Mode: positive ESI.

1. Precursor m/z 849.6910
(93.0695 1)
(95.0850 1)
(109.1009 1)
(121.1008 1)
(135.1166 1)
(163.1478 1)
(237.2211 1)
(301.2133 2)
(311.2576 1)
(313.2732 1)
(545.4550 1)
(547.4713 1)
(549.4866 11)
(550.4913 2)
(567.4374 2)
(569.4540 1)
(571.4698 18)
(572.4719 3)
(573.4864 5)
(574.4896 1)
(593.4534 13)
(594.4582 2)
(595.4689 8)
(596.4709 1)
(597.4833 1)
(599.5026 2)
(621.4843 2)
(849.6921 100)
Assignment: Best ion formula, uncertain: C53H94NaO6+. Eluted at 1618 s.
Peaks:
- 93.0695 C7H9+
- 95.0850 C7H11+
- 109.1009 C8H13+
- 121.1008 C9H13+
- 135.1166 C10H15+
- 163.1478 C12H19+
- 237.2211 C16H29O+
- 301.2133 C18H30NaO2+
- 311.2576 C19H35O3+
- 313.2732 C19H37O3+
- 547.4713 C35H63O4+
- 593.4534 C37H62NaO4+
- 597.4833 C37H66NaO4+
- 621.4843 C39H66NaO4+
- 849.6921 precursor

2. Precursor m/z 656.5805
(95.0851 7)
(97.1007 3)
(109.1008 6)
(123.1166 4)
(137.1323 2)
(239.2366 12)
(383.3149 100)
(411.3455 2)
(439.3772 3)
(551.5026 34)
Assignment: Ion C39H78NO6+, likely [M+NH4]+ of C39H74O6; structure open. Likely class: Glycerolipids. Eluted at 1484 s.
Peaks:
- 95.0851 C7H11+
- 109.1008 C8H13+
- 123.1166 C9H15+
- 239.2366 C16H31O+
- 383.3149 C23H43O4+
- 551.5026 C35H67O4+

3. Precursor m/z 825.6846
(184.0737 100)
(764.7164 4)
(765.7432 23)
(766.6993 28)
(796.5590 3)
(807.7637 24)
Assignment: Formula only (level 4): ion C48H94N2O6P+; adduct uncertain. Eluted at 1370 s.
Peaks:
- 184.0737 C5H15NO4P+

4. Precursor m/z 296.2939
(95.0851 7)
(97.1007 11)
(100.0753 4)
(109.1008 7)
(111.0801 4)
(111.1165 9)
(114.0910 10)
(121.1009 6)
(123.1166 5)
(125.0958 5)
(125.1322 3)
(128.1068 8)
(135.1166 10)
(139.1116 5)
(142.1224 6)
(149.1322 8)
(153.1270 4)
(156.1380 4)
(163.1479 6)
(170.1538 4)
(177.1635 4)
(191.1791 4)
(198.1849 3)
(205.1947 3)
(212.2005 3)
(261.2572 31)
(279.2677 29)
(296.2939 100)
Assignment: Composition C19H38NO+; not identified further. Likely class: Fatty Acyls. Eluted at 638 s.
Peaks:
- 95.0851 C7H11+
- 97.1007 C7H13+
- 100.0753 C5H10NO+
- 109.1008 C8H13+
- 111.0801 C7H11O+
- 111.1165 C8H15+
- 114.0910 C6H12NO+
- 121.1009 C9H13+
- 123.1166 C9H15+
- 125.0958 C8H13O+
- 125.1322 C9H17+
- 128.1068 C7H14NO+
- 135.1166 C10H15+
- 139.1116 C9H15O+
- 142.1224 C8H16NO+
- 149.1322 C11H17+
- 153.1270 C10H17O+
- 156.1380 C9H18NO+
- 170.1538 C10H20NO+
- 198.1849 C12H24NO+ loss of C7H14
- 212.2005 C13H26NO+ loss of C6H12
- 261.2572 C19H33+ loss of H2O + NH3
- 279.2677 C19H35O+ loss of NH3
- 296.2939 precursor

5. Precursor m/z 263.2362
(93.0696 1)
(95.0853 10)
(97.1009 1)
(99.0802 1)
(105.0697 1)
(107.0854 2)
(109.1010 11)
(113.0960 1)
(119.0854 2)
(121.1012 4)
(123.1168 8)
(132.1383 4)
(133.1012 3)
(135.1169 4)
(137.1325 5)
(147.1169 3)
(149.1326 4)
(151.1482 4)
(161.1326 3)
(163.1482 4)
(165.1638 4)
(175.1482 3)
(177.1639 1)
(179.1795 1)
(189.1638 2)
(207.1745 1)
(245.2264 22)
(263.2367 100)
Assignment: Composition C18H31O+; not identified further. Eluted at 499 s.
Peaks:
- 93.0696 C7H9+
- 95.0853 C7H11+
- 97.1009 C7H13+
- 99.0802 C6H11O+
- 105.0697 C8H9+
- 107.0854 C8H11+
- 109.1010 C8H13+
- 113.0960 C7H13O+
- 119.0854 C9H11+
- 121.1012 C9H13+
- 123.1168 C9H15+
- 133.1012 C10H13+
- 135.1169 C10H15+
- 137.1325 C10H17+
- 147.1169 C11H15+
- 149.1326 C11H17+
- 151.1482 C11H19+
- 161.1326 C12H17+
- 163.1482 C12H19+
- 165.1638 C12H21+ loss of C6H10O
- 175.1482 C13H19+ loss of C5H12O
- 177.1639 C13H21+ loss of C5H10O
- 179.1795 C13H23+ loss of C5H8O
- 189.1638 C14H21+ loss of C4H10O
- 207.1745 C14H23O+ loss of C4H8
- 245.2264 C18H29+ loss of H2O
- 263.2367 precursor

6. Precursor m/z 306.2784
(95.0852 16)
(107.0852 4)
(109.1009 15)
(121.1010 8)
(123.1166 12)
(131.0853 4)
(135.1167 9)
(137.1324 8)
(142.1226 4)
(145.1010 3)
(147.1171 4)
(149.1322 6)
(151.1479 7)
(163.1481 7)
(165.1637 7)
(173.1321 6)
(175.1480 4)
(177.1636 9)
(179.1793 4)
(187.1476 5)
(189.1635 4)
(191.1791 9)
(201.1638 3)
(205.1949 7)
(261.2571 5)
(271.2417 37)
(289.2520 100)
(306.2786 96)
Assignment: Composition C20H36NO+; not identified further. Eluted at 536 s.
Peaks:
- 95.0852 C7H11+
- 109.1009 C8H13+
- 121.1010 C9H13+
- 123.1166 C9H15+
- 135.1167 C10H15+
- 137.1324 C10H17+
- 147.1171 C11H15+
- 149.1322 C11H17+
- 151.1479 C11H19+
- 163.1481 C12H19+
- 165.1637 C12H21+
- 175.1480 C13H19+
- 177.1636 C13H21+
- 179.1793 C13H23+
- 191.1791 C14H23+
- 205.1949 C15H25+
- 261.2571 C19H33+ loss of CH3NO
- 271.2417 C20H31+ loss of H2O + NH3
- 289.2520 C20H33O+ loss of NH3
- 306.2786 precursor

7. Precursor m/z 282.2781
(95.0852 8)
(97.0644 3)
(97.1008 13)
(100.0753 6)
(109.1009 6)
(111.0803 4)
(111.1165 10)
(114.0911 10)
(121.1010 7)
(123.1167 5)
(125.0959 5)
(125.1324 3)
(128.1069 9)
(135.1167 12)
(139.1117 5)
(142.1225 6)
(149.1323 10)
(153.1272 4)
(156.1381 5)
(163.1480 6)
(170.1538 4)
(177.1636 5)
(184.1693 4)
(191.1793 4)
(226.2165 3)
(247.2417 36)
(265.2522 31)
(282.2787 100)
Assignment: Composition C18H36NO+; not identified further. Likely class: Fatty Acyls. Eluted at 578 s.
Peaks:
- 95.0852 C7H11+
- 97.0644 C6H9O+
- 97.1008 C7H13+
- 100.0753 C5H10NO+
- 109.1009 C8H13+
- 111.0803 C7H11O+
- 111.1165 C8H15+
- 114.0911 C6H12NO+
- 121.1010 C9H13+
- 123.1167 C9H15+
- 125.0959 C8H13O+
- 125.1324 C9H17+
- 128.1069 C7H14NO+
- 135.1167 C10H15+
- 139.1117 C9H15O+
- 142.1225 C8H16NO+
- 149.1323 C11H17+
- 153.1272 C10H17O+
- 156.1381 C9H18NO+
- 170.1538 C10H20NO+
- 184.1693 C11H22NO+ loss of C7H14
- 226.2165 C14H28NO+ loss of C4H8
- 247.2417 C18H31+ loss of H2O + NH3
- 265.2522 C18H33O+ loss of NH3
- 282.2787 precursor

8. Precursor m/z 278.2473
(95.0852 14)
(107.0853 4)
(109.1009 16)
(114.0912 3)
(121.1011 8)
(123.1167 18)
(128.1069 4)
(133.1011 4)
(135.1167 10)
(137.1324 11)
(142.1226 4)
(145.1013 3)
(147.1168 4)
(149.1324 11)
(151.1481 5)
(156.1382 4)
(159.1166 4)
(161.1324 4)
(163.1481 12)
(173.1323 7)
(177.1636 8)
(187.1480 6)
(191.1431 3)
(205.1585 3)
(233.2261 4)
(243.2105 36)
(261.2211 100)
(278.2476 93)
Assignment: Composition C18H32NO+; not identified further. Eluted at 445 s.
Peaks:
- 95.0852 C7H11+
- 107.0853 C8H11+
- 109.1009 C8H13+
- 121.1011 C9H13+
- 123.1167 C9H15+
- 128.1069 C7H14NO+
- 135.1167 C10H15+
- 137.1324 C10H17+
- 147.1168 C11H15+
- 149.1324 C11H17+
- 151.1481 C11H19+
- 161.1324 C12H17+
- 163.1481 C12H19+
- 177.1636 C13H21+
- 233.2261 C17H29+ loss of CH3NO
- 243.2105 C18H27+ loss of H2O + NH3
- 261.2211 C18H29O+ loss of NH3
- 278.2476 precursor

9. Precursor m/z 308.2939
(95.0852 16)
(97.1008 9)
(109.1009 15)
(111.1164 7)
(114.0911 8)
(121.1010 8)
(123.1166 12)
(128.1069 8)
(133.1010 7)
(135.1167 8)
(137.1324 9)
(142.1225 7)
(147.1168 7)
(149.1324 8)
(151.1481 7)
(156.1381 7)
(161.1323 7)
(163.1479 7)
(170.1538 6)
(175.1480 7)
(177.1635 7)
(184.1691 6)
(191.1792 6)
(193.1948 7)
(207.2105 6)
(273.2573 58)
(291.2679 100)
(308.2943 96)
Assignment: Composition C20H38NO+; not identified further. Eluted at 603 s.
Peaks:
- 95.0852 C7H11+
- 97.1008 C7H13+
- 109.1009 C8H13+
- 111.1164 C8H15+
- 114.0911 C6H12NO+
- 121.1010 C9H13+
- 123.1166 C9H15+
- 128.1069 C7H14NO+
- 133.1010 C10H13+
- 135.1167 C10H15+
- 137.1324 C10H17+
- 142.1225 C8H16NO+
- 147.1168 C11H15+
- 149.1324 C11H17+
- 151.1481 C11H19+
- 156.1381 C9H18NO+
- 161.1323 C12H17+
- 163.1479 C12H19+
- 170.1538 C10H20NO+
- 177.1635 C13H21+
- 184.1691 C11H22NO+
- 191.1792 C14H23+
- 193.1948 C14H25+
- 207.2105 C15H27+
- 273.2573 C20H33+ loss of H2O + NH3
- 291.2679 C20H35O+ loss of NH3
- 308.2943 precursor

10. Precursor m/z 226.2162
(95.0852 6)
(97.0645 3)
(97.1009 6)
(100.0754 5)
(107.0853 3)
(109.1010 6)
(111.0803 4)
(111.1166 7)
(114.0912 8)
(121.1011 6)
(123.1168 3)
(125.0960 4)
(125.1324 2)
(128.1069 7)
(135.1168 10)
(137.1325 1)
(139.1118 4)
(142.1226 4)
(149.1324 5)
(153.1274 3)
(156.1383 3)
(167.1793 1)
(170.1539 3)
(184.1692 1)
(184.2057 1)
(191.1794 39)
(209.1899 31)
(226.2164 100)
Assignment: Composition C14H28NO+; not identified further. Likely class: Fatty Acyls. Eluted at 395 s.
Peaks:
- 95.0852 C7H11+
- 97.0645 C6H9O+
- 97.1009 C7H13+
- 100.0754 C5H10NO+
- 107.0853 C8H11+
- 109.1010 C8H13+
- 111.0803 C7H11O+
- 111.1166 C8H15+
- 114.0912 C6H12NO+
- 121.1011 C9H13+
- 123.1168 C9H15+
- 125.0960 C8H13O+
- 125.1324 C9H17+
- 128.1069 C7H14NO+ loss of C7H14
- 139.1118 C9H15O+ loss of C5H13N
- 142.1226 C8H16NO+ loss of C6H12
- 149.1324 C11H17+ loss of C3H11NO
- 153.1274 C10H17O+ loss of C4H11N
- 156.1383 C9H18NO+ loss of C5H10
- 170.1539 C10H20NO+ loss of C4H8
- 191.1794 C14H23+ loss of H2O + NH3
- 209.1899 C14H25O+ loss of NH3
- 226.2164 precursor

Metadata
Organism or sample type: Homo sapiens
Instrument: LTQ Velos ETD
Study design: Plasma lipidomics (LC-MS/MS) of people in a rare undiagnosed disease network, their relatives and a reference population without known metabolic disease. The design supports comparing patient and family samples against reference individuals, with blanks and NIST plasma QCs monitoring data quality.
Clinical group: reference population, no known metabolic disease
Method: LC-MS/MS lipidomics positive mode
Material: blood plasma
Dataset: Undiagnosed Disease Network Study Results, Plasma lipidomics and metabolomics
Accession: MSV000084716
